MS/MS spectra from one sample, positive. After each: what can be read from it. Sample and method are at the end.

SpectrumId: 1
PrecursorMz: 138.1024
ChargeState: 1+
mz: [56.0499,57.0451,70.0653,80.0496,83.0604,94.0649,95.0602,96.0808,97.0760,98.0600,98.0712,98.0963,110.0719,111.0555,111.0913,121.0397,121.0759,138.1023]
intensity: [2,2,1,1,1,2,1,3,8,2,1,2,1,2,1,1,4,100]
assignment: ["C3H6N+","C2H5N2+","C4H8N+","C5H6N+","C4H7N2+","C6H8N+","C5H7N2+","C6H10N+","C5H9N2+",null,"C4H8N3+","C6H12N+","C5H8N3+",null,"C6H11N2+",null,"C7H9N2+","precursor"]
Annotation: The ion is C7H12N3+. Estimated probability 1.00. Retention 7.8 min.

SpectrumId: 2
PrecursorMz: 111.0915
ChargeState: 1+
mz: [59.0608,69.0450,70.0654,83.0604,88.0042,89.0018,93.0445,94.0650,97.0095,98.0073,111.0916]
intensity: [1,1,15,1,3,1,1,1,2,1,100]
assignment: ["C2H7N2+","C3H5N2+","C4H8N+","C4H7N2+",null,null,null,"C6H8N+",null,null,"precursor"]
Annotation: The ion is C6H11N2+. Estimated probability 1.00. Retention 7.8 min.

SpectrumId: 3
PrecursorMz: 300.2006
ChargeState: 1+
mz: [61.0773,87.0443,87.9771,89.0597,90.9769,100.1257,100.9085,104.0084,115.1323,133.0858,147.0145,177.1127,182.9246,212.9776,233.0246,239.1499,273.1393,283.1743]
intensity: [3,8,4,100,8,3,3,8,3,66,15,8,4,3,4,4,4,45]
assignment: [null,"C4H7O2+",null,"C4H9O2+ (*CCOCCO)",null,null,null,null,null,"C6H13O3+ (*CCOCCOCCO)",null,null,null,null,null,null,null,"C12H27O7+"]
Annotation: [M+NH4]+ of C12H26O7: Hexaethylene glycol, OCCOCCOCCOCCOCCOCCO. Likely class: Organooxygen compounds. Estimated probability 0.95. Retention 7.8 min.
Structure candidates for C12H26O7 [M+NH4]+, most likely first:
  Hexaethylene glycol, OCCOCCOCCOCCOCCOCCO, p=0.95
  something else, p=0.05

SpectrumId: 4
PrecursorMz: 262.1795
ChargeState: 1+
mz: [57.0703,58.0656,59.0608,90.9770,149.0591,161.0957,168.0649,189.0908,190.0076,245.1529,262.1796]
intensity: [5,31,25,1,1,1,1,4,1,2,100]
assignment: ["C4H9+","C3H8N+",null,null,"C9H9O2+","C11H13O+",null,"C12H13O2+",null,"C16H21O2+","precursor"]
Annotation: The ion is C16H24NO2+. Estimated probability 1.00. Retention 7.8 min.

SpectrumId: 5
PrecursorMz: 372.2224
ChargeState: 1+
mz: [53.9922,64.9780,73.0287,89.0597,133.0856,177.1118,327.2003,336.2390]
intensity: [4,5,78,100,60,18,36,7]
assignment: [null,null,"C3H5O2+","C4H9O2+","C6H13O3+","C8H17O4+","C14H31O8+",null]
Annotation: C15H34NO9+; most likely C15H30O9 as [M+NH4]+. No structure assigned. Likely class: Carboxylic acids and derivatives. Estimated probability 0.99. Retention 8.0 min.
Structure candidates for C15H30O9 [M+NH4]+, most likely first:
  O=COCCOCCOCCOCCOCCOCCOCCO (in silico), p=0.22
  O=C(O)CCOCCOCCOCCOCCOCCOCCO, p=0.05
  something else, p=0.73

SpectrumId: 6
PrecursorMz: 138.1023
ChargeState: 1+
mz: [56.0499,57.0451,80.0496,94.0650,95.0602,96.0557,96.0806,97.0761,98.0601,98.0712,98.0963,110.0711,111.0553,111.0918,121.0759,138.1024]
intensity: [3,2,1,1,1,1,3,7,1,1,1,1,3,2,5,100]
assignment: ["C3H6N+","C2H5N2+","C5H6N+","C6H8N+","C5H7N2+","C4H6N3+","C6H10N+","C5H9N2+",null,"C4H8N3+","C6H12N+","C5H8N3+",null,"C6H11N2+","C7H9N2+","precursor"]
Annotation: The ion is C7H12N3+. Estimated probability 1.00. Retention 7.6 min.

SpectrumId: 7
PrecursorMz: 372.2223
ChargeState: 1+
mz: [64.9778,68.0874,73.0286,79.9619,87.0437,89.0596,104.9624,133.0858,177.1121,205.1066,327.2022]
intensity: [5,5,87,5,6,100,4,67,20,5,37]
assignment: [null,null,"C3H5O2+",null,"C4H7O2+","C4H9O2+",null,"C6H13O3+","C8H17O4+",null,"C14H31O8+"]
Annotation: C15H34NO9+; most likely C15H30O9 as [M+NH4]+. No structure assigned. Likely class: Carboxylic acids and derivatives. Estimated probability 0.99. Retention 7.8 min.
Structure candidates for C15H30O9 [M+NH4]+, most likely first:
  O=COCCOCCOCCOCCOCCOCCOCCO (in silico), p=0.22
  O=C(O)CCOCCOCCOCCOCCOCCOCCO, p=0.05
  something else, p=0.73

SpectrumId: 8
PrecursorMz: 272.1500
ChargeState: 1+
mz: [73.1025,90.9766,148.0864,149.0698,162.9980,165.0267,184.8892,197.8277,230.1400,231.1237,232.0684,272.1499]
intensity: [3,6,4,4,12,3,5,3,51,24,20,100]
assignment: [null,null,"C8H10N3+",null,null,null,null,null,"C12H16N5+","C12H15N4O+",null,"precursor"]
Annotation: The ion is C14H18N5O+. This ion alone may not settle the call. Estimated probability 0.95. Retention 7.9 min.

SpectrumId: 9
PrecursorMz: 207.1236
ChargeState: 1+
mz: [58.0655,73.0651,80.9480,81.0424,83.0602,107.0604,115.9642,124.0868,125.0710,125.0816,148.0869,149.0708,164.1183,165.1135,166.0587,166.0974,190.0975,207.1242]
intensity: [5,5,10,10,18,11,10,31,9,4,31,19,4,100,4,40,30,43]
assignment: ["C3H8N+","C4H9O+",null,null,"C4H7N2+","C6H7N2+",null,"C6H10N3+","C6H9N2O+","C5H9N4+","C8H10N3+","C8H9N2O+",null,"C8H13N4+",null,"C8H12N3O+","C10H12N3O+","precursor"]
Annotation: The ion is C10H15N4O+. Estimated probability 1.00. Retention 8.0 min.

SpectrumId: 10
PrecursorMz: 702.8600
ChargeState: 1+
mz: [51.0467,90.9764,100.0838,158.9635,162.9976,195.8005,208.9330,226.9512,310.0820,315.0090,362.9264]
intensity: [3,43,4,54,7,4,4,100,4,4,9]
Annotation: Unassigned. Retention 8.1 min.

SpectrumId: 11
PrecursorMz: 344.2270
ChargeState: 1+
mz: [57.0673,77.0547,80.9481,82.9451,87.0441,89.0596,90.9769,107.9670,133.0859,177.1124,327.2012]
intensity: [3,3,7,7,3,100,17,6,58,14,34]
assignment: [null,null,null,null,null,"C4H9O2+ (*CCOCCO)",null,null,"C6H13O3+ (*CCOCCOCCO)","C8H17O4+ (*CCOCCOCCOCCO)","C14H31O8+"]
Annotation: [M+NH4]+ of C14H30O8: heptaethylene glycol, OCCOCCOCCOCCOCCOCCOCCO. Likely class: Organooxygen compounds. Estimated probability 0.94. Retention 8.0 min.
Structure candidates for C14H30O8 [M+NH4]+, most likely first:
  heptaethylene glycol, OCCOCCOCCOCCOCCOCCOCCO, p=0.94
  something else, p=0.06

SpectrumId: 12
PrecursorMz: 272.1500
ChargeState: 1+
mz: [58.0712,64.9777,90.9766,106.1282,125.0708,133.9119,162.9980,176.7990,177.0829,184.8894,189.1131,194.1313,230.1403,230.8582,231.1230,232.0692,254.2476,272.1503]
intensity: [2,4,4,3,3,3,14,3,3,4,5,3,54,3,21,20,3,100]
assignment: [null,null,null,null,"C6H9N2O+",null,null,null,null,null,"C10H13N4+",null,"C12H16N5+",null,"C12H15N4O+",null,null,"precursor"]
Annotation: The ion is C14H18N5O+. This ion alone may not settle the call. Estimated probability 0.95. Retention 7.7 min.

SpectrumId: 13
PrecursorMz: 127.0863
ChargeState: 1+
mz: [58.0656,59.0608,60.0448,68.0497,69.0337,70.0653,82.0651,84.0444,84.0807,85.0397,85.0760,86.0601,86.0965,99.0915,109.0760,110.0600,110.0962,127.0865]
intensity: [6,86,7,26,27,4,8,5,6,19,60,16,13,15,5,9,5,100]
assignment: ["C3H8N+","C2H7N2+","C2H6NO+","C4H6N+","C4H5O+","C4H8N+","C5H8N+","C4H6NO+","C5H10N+","C3H5N2O+","C4H9N2+","C4H8NO+",null,"C5H11N2+","C6H9N2+","C6H8NO+",null,"precursor"]
Annotation: C6H11N2O+; most likely C6H10N2O as [M+H]+. No structure assigned. Estimated probability 0.92. Retention 8.0 min.
Structure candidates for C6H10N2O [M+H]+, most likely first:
  2,4-dimethyl-4,5-dihydro-1H-pyrimidin-6-one, CC1=NC(C)CC(=O)N1, p=0.45
  2-methyl-1,4,5,6-tetrahydro-1,3-diazepin-7-one, CC1=NCCCC(=O)N1, p=0.06
  something else, p=0.49

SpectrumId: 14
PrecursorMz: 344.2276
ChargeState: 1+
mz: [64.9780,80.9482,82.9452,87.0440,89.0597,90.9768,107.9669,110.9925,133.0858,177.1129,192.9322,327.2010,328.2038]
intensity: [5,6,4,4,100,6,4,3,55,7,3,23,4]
assignment: [null,null,null,null,"C4H9O2+ (*CCOCCO)",null,null,null,"C6H13O3+ (*CCOCCOCCO)","C8H17O4+ (*CCOCCOCCOCCO)",null,"C14H31O8+",null]
Annotation: [M+NH4]+ of C14H30O8: heptaethylene glycol, OCCOCCOCCOCCOCCOCCOCCO. Likely class: Organooxygen compounds. Estimated probability 0.94. Retention 7.6 min.
Structure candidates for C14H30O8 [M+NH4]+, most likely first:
  heptaethylene glycol, OCCOCCOCCOCCOCCOCCOCCO, p=0.94
  something else, p=0.06

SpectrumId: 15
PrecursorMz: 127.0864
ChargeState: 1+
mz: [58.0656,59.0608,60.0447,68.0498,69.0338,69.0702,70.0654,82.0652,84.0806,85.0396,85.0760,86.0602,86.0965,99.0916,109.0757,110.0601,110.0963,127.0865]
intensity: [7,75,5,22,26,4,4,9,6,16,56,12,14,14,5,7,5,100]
assignment: ["C3H8N+","C2H7N2+","C2H6NO+","C4H6N+","C4H5O+","C5H9+","C4H8N+","C5H8N+","C5H10N+","C3H5N2O+","C4H9N2+","C4H8NO+",null,"C5H11N2+","C6H9N2+","C6H8NO+",null,"precursor"]
Annotation: C6H11N2O+; most likely C6H10N2O as [M+H]+. No structure assigned. Estimated probability 0.92. Retention 7.9 min.
Structure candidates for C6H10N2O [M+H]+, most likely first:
  2,4-dimethyl-4,5-dihydro-1H-pyrimidin-6-one, CC1=NC(C)CC(=O)N1, p=0.45
  2-methyl-1,4,5,6-tetrahydro-1,3-diazepin-7-one, CC1=NCCCC(=O)N1, p=0.06
  something else, p=0.49

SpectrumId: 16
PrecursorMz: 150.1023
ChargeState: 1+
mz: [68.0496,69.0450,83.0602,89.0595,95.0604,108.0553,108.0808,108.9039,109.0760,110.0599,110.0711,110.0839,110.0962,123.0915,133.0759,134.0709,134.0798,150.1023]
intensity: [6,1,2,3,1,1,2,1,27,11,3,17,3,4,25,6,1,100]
assignment: ["C4H6N+","C3H5N2+","C4H7N2+",null,null,null,"C7H10N+",null,"C6H9N2+",null,"C5H8N3+",null,"C7H12N+","C7H11N2+","C8H9N2+","C7H8N3+",null,"precursor"]
Annotation: The ion is C8H12N3+. Estimated probability 1.00. Retention 8.0 min.

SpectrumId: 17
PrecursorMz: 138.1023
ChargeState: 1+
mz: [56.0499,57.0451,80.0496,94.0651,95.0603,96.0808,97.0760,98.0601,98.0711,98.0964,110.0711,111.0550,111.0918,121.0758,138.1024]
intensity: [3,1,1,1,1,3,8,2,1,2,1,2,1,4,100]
assignment: ["C3H6N+","C2H5N2+","C5H6N+","C6H8N+","C5H7N2+","C6H10N+","C5H9N2+",null,"C4H8N3+","C6H12N+","C5H8N3+",null,"C6H11N2+","C7H9N2+","precursor"]
Annotation: The ion is C7H12N3+. Estimated probability 1.00. Retention 8.0 min.

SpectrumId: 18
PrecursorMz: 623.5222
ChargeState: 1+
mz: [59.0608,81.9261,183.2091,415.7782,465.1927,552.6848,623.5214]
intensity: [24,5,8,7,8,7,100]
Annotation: No annotation. Retention 8.1 min.

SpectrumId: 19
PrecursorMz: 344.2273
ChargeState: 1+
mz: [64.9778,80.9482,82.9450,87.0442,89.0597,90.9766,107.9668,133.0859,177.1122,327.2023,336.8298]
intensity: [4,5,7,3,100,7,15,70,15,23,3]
assignment: [null,null,null,null,"C4H9O2+ (*CCOCCO)",null,null,"C6H13O3+ (*CCOCCOCCO)","C8H17O4+ (*CCOCCOCCOCCO)","C14H31O8+",null]
Annotation: [M+NH4]+ of C14H30O8: heptaethylene glycol, OCCOCCOCCOCCOCCOCCOCCO. Likely class: Organooxygen compounds. Estimated probability 0.94. Retention 7.8 min.
Structure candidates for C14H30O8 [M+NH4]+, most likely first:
  heptaethylene glycol, OCCOCCOCCOCCOCCOCCOCCO, p=0.94
  something else, p=0.06

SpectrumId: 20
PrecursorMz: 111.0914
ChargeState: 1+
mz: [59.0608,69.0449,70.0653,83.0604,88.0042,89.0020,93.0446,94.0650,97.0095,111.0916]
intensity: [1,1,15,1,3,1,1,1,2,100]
assignment: [null,"C3H5N2+","C4H8N+","C4H7N2+",null,null,null,"C6H8N+",null,"precursor"]
Annotation: The ion is C6H11N2+. Estimated probability 1.00. Retention 8.1 min.

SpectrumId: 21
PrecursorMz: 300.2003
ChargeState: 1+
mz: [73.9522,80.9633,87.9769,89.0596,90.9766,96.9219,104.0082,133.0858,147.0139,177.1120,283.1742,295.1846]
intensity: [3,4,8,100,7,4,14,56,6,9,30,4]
assignment: [null,null,null,"C4H9O2+ (*CCOCCO)",null,null,null,"C6H13O3+ (*CCOCCOCCO)",null,null,"C12H27O7+",null]
Annotation: [M+NH4]+ of C12H26O7: Hexaethylene glycol, OCCOCCOCCOCCOCCOCCO. Likely class: Organooxygen compounds. Estimated probability 0.96. Retention 8.0 min.
Structure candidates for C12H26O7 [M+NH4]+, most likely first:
  Hexaethylene glycol, OCCOCCOCCOCCOCCOCCO, p=0.96
  something else, p=0.04

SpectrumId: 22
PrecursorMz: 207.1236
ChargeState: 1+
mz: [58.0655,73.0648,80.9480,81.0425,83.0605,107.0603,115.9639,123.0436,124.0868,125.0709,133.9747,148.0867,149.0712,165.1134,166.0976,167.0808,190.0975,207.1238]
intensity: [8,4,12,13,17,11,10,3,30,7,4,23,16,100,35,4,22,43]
assignment: ["C3H8N+","C4H9O+",null,null,"C4H7N2+","C6H7N2+",null,null,"C6H10N3+","C6H9N2O+",null,"C8H10N3+","C8H9N2O+","C8H13N4+","C8H12N3O+",null,"C10H12N3O+","precursor"]
Annotation: The ion is C10H15N4O+. Estimated probability 0.95. Retention 7.9 min.

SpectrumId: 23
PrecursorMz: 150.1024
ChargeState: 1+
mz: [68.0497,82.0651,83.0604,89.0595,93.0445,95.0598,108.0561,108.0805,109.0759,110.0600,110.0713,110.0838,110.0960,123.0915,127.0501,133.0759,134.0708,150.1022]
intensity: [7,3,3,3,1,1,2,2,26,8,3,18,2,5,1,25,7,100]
assignment: ["C4H6N+","C5H8N+","C4H7N2+",null,null,null,"C5H6N3+","C7H10N+","C6H9N2+",null,"C5H8N3+",null,"C7H12N+","C7H11N2+",null,"C8H9N2+","C7H8N3+","precursor"]
Annotation: The ion is C8H12N3+. Estimated probability 1.00. Retention 7.7 min.

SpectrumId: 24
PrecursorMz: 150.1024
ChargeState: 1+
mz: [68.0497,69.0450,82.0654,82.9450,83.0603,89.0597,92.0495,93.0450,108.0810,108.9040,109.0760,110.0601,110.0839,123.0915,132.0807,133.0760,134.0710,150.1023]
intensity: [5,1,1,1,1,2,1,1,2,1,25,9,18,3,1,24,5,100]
assignment: ["C4H6N+",null,null,null,"C4H7N2+",null,null,null,"C7H10N+",null,"C6H9N2+",null,null,"C7H11N2+",null,"C8H9N2+","C7H8N3+","precursor"]
Annotation: The ion is C8H12N3+. Estimated probability 1.00. Retention 7.9 min.

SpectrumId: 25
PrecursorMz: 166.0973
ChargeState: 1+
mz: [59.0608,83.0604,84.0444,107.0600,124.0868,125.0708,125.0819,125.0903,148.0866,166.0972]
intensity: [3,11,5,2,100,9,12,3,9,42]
assignment: [null,"C4H7N2+","C4H6NO+",null,"C6H10N3+","C6H9N2O+",null,null,"C8H10N3+","precursor"]
Annotation: The ion is C8H12N3O+. Estimated probability 0.99. Retention 8.0 min.

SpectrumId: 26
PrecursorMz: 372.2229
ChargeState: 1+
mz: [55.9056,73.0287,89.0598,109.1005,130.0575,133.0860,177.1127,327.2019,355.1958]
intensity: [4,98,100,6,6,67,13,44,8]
assignment: [null,"C3H5O2+","C4H9O2+","C8H13+",null,"C6H13O3+","C8H17O4+","C14H31O8+","C15H31O9+"]
Annotation: C15H34NO9+; most likely C15H30O9 as [M+NH4]+. No structure assigned. Likely class: Carboxylic acids and derivatives. Estimated probability 0.99. Retention 7.6 min.
Structure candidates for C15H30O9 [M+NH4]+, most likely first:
  O=COCCOCCOCCOCCOCCOCCOCCO (in silico), p=0.22
  O=C(O)CCOCCOCCOCCOCCOCCOCCO, p=0.05
  something else, p=0.73

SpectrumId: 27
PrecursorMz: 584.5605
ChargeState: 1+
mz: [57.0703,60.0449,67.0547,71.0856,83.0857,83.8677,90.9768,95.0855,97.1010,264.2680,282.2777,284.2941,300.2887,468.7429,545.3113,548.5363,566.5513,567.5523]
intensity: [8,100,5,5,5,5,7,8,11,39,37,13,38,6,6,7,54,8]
assignment: ["C4H9+","C2H6NO+","C5H7+","C5H11+","C6H11+",null,null,"C7H11+","C7H13+","C18H34N+","C18H36NO+","C18H38NO+","C18H38NO2+",null,null,null,"C36H72NO3+",null]
Annotation: C36H74NO4+; most likely C36H73NO4 as [M+H]+. No structure assigned. Estimated probability 0.96. Retention 7.7 min.

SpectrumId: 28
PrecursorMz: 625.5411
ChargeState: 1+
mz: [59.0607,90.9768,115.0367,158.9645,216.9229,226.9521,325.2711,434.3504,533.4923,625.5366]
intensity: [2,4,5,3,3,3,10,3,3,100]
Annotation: No confident match or formula. Retention 7.7 min.

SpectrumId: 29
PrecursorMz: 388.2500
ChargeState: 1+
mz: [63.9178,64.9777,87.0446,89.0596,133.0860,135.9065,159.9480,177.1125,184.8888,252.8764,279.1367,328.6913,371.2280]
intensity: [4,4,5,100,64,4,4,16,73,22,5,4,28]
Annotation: Not annotated. Retention 7.8 min.

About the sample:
Source given for the study: environmental samples
Instrument: Q Exactive
Preparation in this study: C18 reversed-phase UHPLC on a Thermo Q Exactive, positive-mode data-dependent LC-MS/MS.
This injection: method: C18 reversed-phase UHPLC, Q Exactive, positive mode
Title: EMP 500 Metabolomics
